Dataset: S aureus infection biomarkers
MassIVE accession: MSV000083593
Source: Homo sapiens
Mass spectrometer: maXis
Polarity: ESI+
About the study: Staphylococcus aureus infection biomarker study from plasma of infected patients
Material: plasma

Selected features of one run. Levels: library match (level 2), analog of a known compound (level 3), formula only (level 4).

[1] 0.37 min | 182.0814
91.0548,100(C7H7+ (loss of C2H5NO3)) 92.0560,5 95.0489,38(C6H7O+ (loss of C3H5NO2)) 96.0550,3 107.0286,4
107.0490,40(C7H7O+ (loss of C2H5NO2)) 108.0827,4 109.0638,6 118.0652,13 119.0478,65
120.0506,7 123.0442,38(C7H7O2+ (loss of C2H5NO)) 135.0678,4 136.0765,49(C8H10NO+ (loss of CH2O2)) 137.0596,6
137.0748,4
Call: Putatively Tyrosine (C9H11NO3, [M+H]+): NC(Cc1ccc(O)cc1)C(=O)O Could also be 3-Hydroxyphenylalanine (NC(Cc1cccc(O)c1)C(=O)O). Class: Organic acids and derivatives / Carboxylic acids and derivatives.

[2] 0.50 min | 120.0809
77.0389,4 91.0551,37(C7H7+ (loss of CH3N)) 92.0577,4 93.0609,4 95.0695,4
102.0465,7 103.0551,100(C8H7+ (loss of NH3)) 104.0605,16 117.0598,6 118.0644,16
120.0813,19(C8H10N+ (precursor))
Call: Composition C8H10N+; not identified further. (p = 1.00)

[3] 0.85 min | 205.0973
91.0551,11(C7H7+) 115.0546,25(C9H7+ (loss of C2H6N2O2)) 116.0583,4 117.0585,21 118.0652,100(C8H8N+ from *c1c[nH]c2ccccc12)
119.0686,10 130.0652,21(C9H8N+ indolylmethyl (quinolinium)) 131.0689,3 132.0809,26(C9H10N+ from *Cc1c[nH]c2ccccc12) 142.0653,28(C10H8N+ (loss of CH5NO2))
143.0728,53(C10H9N+•) 144.0801,40(C10H10N+ (loss of CH3NO2)) 145.0846,4 146.0603,66(C9H8NO+ (loss of C2H5NO)) 147.0625,7
159.0920,12(C10H11N2+ tryptophan immonium) 170.0607,18(C11H8NO+ (loss of H2O + NH3)) 188.0703,8(C11H10NO2+ (loss of NH3))
Call: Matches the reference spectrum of Tryptophan. Formula C11H12N2O2, ion [M+H]+, structure NC(Cc1c[nH]c2ccccc12)C(=O)O. Class: Organoheterocyclic compounds > Indoles and derivatives.

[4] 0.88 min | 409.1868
144.0810,9(C10H10N+) 146.0602,34(C9H8NO+) 159.0921,5(C10H11N2+) 188.0705,100(C11H10NO2+) 189.0732,12
205.0971,8(C11H13N2O2+)
Call: Composition C22H25N4O4+; not identified further. Class: Indoles and derivatives. (p = 0.99).
Ranked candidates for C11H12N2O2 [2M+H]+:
  Tryptophan, NC(Cc1c[nH]c2ccccc12)C(=O)O, p=30%
  not listed, p=70%

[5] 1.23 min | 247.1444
117.0705,14(C9H9+) 118.0649,49(C8H8N+) 137.0165,5 142.0673,8 143.0750,19
144.0487,5 144.0819,32(C10H10N+) 146.0598,100(C9H8NO+) 147.0643,15 159.0935,6
170.0595,12(C11H8NO+ (loss of C3H11NO)) 188.0710,12(C11H10NO2+ (loss of C3H9N)) 189.0804,7
Call: Composition C14H19N2O2+; not identified further. Class: Carboxylic acids and derivatives. (p = 1.00)

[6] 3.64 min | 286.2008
85.0280,100(C4H5O2+) 93.0736,3 129.0802,5 131.0052,4 144.1020,30(C7H14NO2+)
145.1039,5 227.1281,18(C12H19O4+ (loss of C3H9N)) 229.0695,3 241.0468,5 286.1996,17(C15H28NO4+ (precursor))
Call: [M+H]+ of CAR 8:1, C15H27NO4 (rule-based lipid annotation).

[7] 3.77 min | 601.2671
224.1052,12 225.1025,9(C14H13N2O+) 227.1187,14(C14H15N2O+) 255.1131,100(C15H15N2O2+) 256.1151,26
257.1276,10(C15H17N2O2+) 267.1106,7 283.1118,13(C21H15O+) 284.1250,11(C12H18N3O5+) 285.1245,65(C16H17N2O3+)
286.1263,22 299.1392,20(C17H19N2O3+) 300.1478,28(C17H20N2O3+•) 301.1194,85(C16H17N2O4+) 301.1544,46(C17H21N2O3+)
302.1245,15 411.1526,7 601.2631,11(C33H37N4O7+ (precursor))
Call: Likely formula C33H36N4O7 ([M+H]+, ion C33H37N4O7+). Class: Tetrapyrroles and derivatives. (p = 0.96)

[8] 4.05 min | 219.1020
91.0544,11(C7H7+) 107.0491,18(C7H7O+) 115.0525,11 117.0697,46(C9H9+) 129.0695,14(C10H9+ (loss of C3H6O3))
130.0772,10(C10H10+•) 145.0634,16 145.1000,46 146.0698,12 153.0712,19
154.0792,9 155.0860,100(C12H11+ (loss of CH2O2 + H2O)) 158.0728,16(C11H10O+•) 159.0769,10 163.0769,12
173.0961,89(C12H13O+ (loss of CH2O2)) 174.0987,16 219.0992,9
Call: Likely formula C13H14O3 ([M+H]+, ion C13H15O3+). (p = 0.99).
Ranked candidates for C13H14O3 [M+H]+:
  2-(2-methyl-3-oxo-1,2-dihydroinden-5-yl)propanoic acid, CC1Cc2ccc(C(C)C(=O)O)cc2C1=O, p=13%
  not listed, p=87%

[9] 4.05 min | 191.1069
91.0496,7 92.0566,4 103.0530,8 105.0704,14(C8H9+ (loss of C4H6O2)) 106.0756,4
107.0486,16(C7H7O+ (loss of C5H8O)) 115.0541,39(C9H7+ (loss of C3H8O2)) 116.0620,9 117.0700,100(C9H9+ (loss of C3H6O2)) 118.0752,23
128.0306,4 128.0606,6 129.0708,11(C10H9+ (loss of C2H6O2)) 130.0780,4 134.0644,4
135.0418,5 145.1013,20(C11H13+ (loss of CH2O2))
Call: Composition C12H15O2+; not identified further. (p = 1.00)

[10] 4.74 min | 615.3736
145.1028,7 149.1329,5(C11H17+) 159.1192,5 213.1649,8(C16H21+) 227.1778,8
241.1956,6(C18H25+) 253.1946,15(C19H25+) 255.2069,5 257.1919,5(C18H25O+) 281.2281,5(C21H29+)
323.2722,7(C24H35+) 349.2869,13 367.2983,19 385.3099,100(C26H41O2+) 386.3136,28
387.3178,5 403.3201,13(C26H43O3+) 404.3239,6
Call: Likely formula C32H54O11 ([M+H]+, ion C32H55O11+). Class: Steroids and steroid derivatives. (p = 0.93)

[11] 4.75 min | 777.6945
229.1066,4 309.9426,5 323.9669,10 343.2250,4 350.9725,14
379.9550,11 448.8540,5 497.2335,5 577.7872,4 591.7464,5
604.7908,22 633.7609,14 693.9670,4 718.6553,10 731.5408,5
731.6044,7 731.6879,100(C46H92NaO4+ (loss of CH2O2)) 732.6856,26
Call: Composition C47H94NaO6+; not identified further. Class: Carboxylic acids and derivatives. (p = 0.92)

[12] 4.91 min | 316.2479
85.0294,100(C4H5O2+) 86.0340,7 129.0805,4 144.1025,24(C7H14NO2+) 155.1452,7
194.1215,4 257.1754,10(C14H25O4+ (loss of C3H9N)) 258.1845,3 316.2496,19(C17H34NO4+ (precursor))
Call: Lipid: CAR 10:0 (C17H33NO4, [M+H]+).

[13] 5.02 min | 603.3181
297.1200,14(C12H17N4O5+) 298.1259,4 299.1383,28(C17H19N2O3+) 300.1454,4(C14H22NO6+) 331.1617,4
333.1776,4 392.1963,7(C23H26N3O3+) 406.2115,7(C24H28N3O3+) 407.2161,3 445.2043,4
447.2219,10(C22H31N4O6+) 476.2199,5 477.2252,7(C29H33O6+) 478.2329,100(C27H32N3O5+) 479.2415,47(C29H35O6+)
480.2469,83 481.2540,15 603.3171,13(C34H43N4O6+ (precursor))
Call: Likely formula C34H42N4O6 ([M+H]+, ion C34H43N4O6+). Class: Tetrapyrroles and derivatives. (p = 0.95)

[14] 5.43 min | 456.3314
85.0294,21(C4H5O2+) 93.0690,9 105.0704,6(C8H9+) 121.1007,17(C9H13+) 135.1173,23(C10H15+)
144.1031,11(C7H14NO2+) 145.1010,12(C11H13+) 149.1324,13(C11H17+) 161.1333,9(C12H17+) 179.1436,8(C12H19O+)
231.2079,7 241.1971,7 259.2052,12 277.2144,20 278.2245,8(C18H30O2+•)
361.2401,8(C22H33O4+ (loss of C3H13NO2)) 379.2518,9 456.3314,100(C25H46NO6+ (precursor))
Call: Level 3: CAR 18:2;O2 | C25H45NO6 | [M+H]+. The places of the oxygens and of any double bond are not determined.

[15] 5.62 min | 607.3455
120.0838,5 124.0756,8(C7H10NO+) 161.1345,6 177.1016,5(C10H13N2O+) 180.1025,74(C10H14NO2+)
194.1168,100 195.1198,18 239.1670,5 279.0824,5(C21H11O+) 303.1714,18(C17H23N2O3+)
317.1887,43 357.1816,21(C20H25N2O4+) 358.1989,14(C16H28N3O6+) 359.1969,13(C20H27N2O4+) 449.2643,5(C24H37N2O6+)
483.2795,7 484.2326,6 605.3781,6
Call: Likely formula C34H46N4O6 ([M+H]+, ion C34H47N4O6+). Class: Tetrapyrroles and derivatives. (p = 0.93)

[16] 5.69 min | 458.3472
85.0280,34(C4H5O2+) 107.0880,7 119.0875,7 121.0996,6 139.1090,8
144.1032,15 149.1339,8 153.1256,8 161.1308,6 213.1132,5(C11H17O4+)
233.2267,6(C17H29+) 251.2193,6 251.2381,7(C17H31O+) 297.2452,6 315.2512,40
316.2580,9 353.2662,19 458.3471,100(C25H48NO6+ (precursor))
Call: [M+H]+ of CAR 18:1;O2, C25H47NO6 (rule-based lipid annotation).

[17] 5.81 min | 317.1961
95.0499,20(C6H7O+) 97.0646,13(C6H9O+) 113.0602,21(C6H9O2+) 123.0457,7 141.0549,100(C7H9O3+)
142.0586,3 169.0496,55(C8H9O4+) 170.0531,4
Call: Likely formula C16H28O6 ([M+H]+, ion C16H29O6+). (p = 0.98)

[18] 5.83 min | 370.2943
85.0288,100(C4H5O2+) 86.0320,8 107.0852,14(C8H11+) 109.1055,11 121.1027,9
123.1193,6 129.0814,12 138.9918,8 144.1035,34 159.1194,8
191.1825,20 209.2015,7 213.1615,9 247.9374,6 255.1629,7
275.0640,10 311.2233,16(C18H31O4+ (loss of C3H9N)) 370.2968,68(C21H40NO4+ (precursor))
Call: acylcarnitine; CAR 14:1; C21H39NO4; [M+H]+.

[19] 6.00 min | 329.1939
79.0524,9 81.0712,12 83.0440,6 97.0662,14 107.0491,24(C7H7O+)
109.0652,100(C7H9O+) 110.0662,7 125.0589,37(C7H9O2+) 126.0616,6 135.0452,24(C8H7O2+)
153.0557,93(C8H9O3+) 154.0574,13 163.0395,5(C9H7O3+) 171.0668,20 181.0506,85(C9H9O4+)
182.0510,9 225.0448,12 329.1963,7(C17H29O6+ (precursor))
Call: Likely formula C17H28O6 ([M+H]+, ion C17H29O6+). Class: Carboxylic acids and derivatives. (p = 0.97).
Ranked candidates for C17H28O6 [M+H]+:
  3,5-bis(butoxycarbonyl)cyclohexane-1-carboxylic acid, CCCCOC(=O)C1CC(C(=O)O)CC(C(=O)OCCCC)C1, p=8%
  CC(C)COC(=O)C1CCCC(C(=O)O)C1C(=O)OCC(C)C, p=6%
  2,3-bis(butoxycarbonyl)cyclohexane-1-carboxylic acid, CCCCOC(=O)C1CCCC(C(=O)O)C1C(=O)OCCCC, p=6%
  2,6-bis(butoxycarbonyl)cyclohexane-1-carboxylic acid, CCCCOC(=O)C1CCCC(C(=O)OCCCC)C1C(=O)O, p=5%
  3,4-bis(butoxycarbonyl)cyclohexane-1-carboxylic acid, CCCCOC(=O)C1CCC(C(=O)O)CC1C(=O)OCCCC, p=5%
  not listed, p=70%

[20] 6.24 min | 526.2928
91.0551,19(C7H7+) 98.9847,16(H4O4P+) 105.0711,22 119.0867,26(C9H11+) 131.0855,21(C10H11+)
133.1016,17(C10H13+) 145.1036,20 147.1174,13(C11H15+) 173.0206,13(C3H10O6P+) 184.0735,100(C5H15NO4P+)
185.0750,33 186.0799,58 216.0634,17(C5H15NO6P+) 354.2791,28 385.2747,90(C25H37O3+)
386.2783,38 481.2333,35(C25H38O7P+ (loss of C2H7N)) 482.2289,16(C24H37NO7P+ (loss of C3H8))
Call: Composition C27H45NO7P+; not identified further. Class: Glycerophospholipids. (p = 0.99)

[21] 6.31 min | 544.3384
104.1073,16(C5H14NO+) 125.0000,5(C2H6O4P+) 184.0733,100(C5H15NO4P+) 185.0765,6 483.2473,5
526.3290,3 544.3390,11(C28H51NO7P+ (precursor))
Call: Lipid: LPC 20:4 (C28H50NO7P, [M+H]+).

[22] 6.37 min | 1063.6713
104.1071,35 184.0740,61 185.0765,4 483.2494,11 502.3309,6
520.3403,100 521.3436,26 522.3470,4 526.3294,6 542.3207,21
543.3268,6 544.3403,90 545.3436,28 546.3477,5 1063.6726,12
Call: Unassigned.

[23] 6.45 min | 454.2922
155.0108,3 239.2390,5 282.2786,17(C18H36NO+) 283.2837,3 313.2734,100(C19H37O3+)
314.2764,19
Call: Fragments are those of a lysophosphatidylethanolamine. Mass fits LPE 16:0, C21H44NO7P, as [M+H]+.

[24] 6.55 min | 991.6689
104.1073,9(C5H14NO+) 184.0733,20(C5H15NO4P+) 478.3277,5(C24H49NO6P+) 496.3386,100(C24H51NO7P+) 497.3417,26
498.3444,4 991.6697,17(C48H101N2O14P2+ (precursor))
Call: Composition C48H101N2O14P2+; not identified further. Class: Glycerophospholipids. (p = 0.98)

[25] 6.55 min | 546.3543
104.1071,15(C5H14NO+) 125.0003,5(C2H6O4P+) 184.0732,100(C5H15NO4P+) 185.0763,6 528.3431,4
546.3544,11(C28H53NO7P+ (precursor))
Call: LPC 20:3, C28H52NO7P, [M+H]+; lysophosphatidylcholine by its class-specific fragments.

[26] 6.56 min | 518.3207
104.1072,32(C5H14NO+) 146.9822,20(C2H5NaO4P+) 184.0734,15 216.9782,3 313.2731,27(C19H37O3+)
314.2774,5 459.2471,100(C21H41NaO7P+ (loss of C3H9N)) 460.2505,23 461.2527,4 478.3286,5
518.3200,9(C24H50NNaO7P+ (precursor))
Call: Tentative: LPC 16:0 (C24H50NO7P, [M+Na]+). Belongs to lysophosphatidylcholine.

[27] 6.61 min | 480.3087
135.1172,5(C10H15+) 149.1313,3 151.1452,3 155.0113,7(C3H8O5P+) 184.0750,3
308.2932,19 309.3000,5 339.2898,100(C21H39O3+) 340.2947,14 341.2944,4
Call: Lipid: LPE 18:1 (C23H46NO7P, [M+H]+).

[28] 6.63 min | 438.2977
155.0105,6(C3H8O5P+) 266.2836,100(C18H36N+) 267.2831,21 284.2964,20(C18H38NO+) 285.2999,7
364.2606,5(C18H39NO4P+ (loss of C3H6O2))
Call: Likely formula C21H44NO6P ([M+H]+, ion C21H45NO6P+). Class: Glycerophospholipids. (p = 0.97)

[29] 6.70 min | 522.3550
104.1075,16(C5H14NO+) 125.0002,6(C2H6O4P+) 184.0735,100(C5H15NO4P+) 185.0768,5 339.2894,3
504.3441,4 522.3555,12(C26H53NO7P+ (precursor))
Call: Level 3: LPC 18:1 | C26H52NO7P | [M+H]+. Double-bond position and branching are not determined.
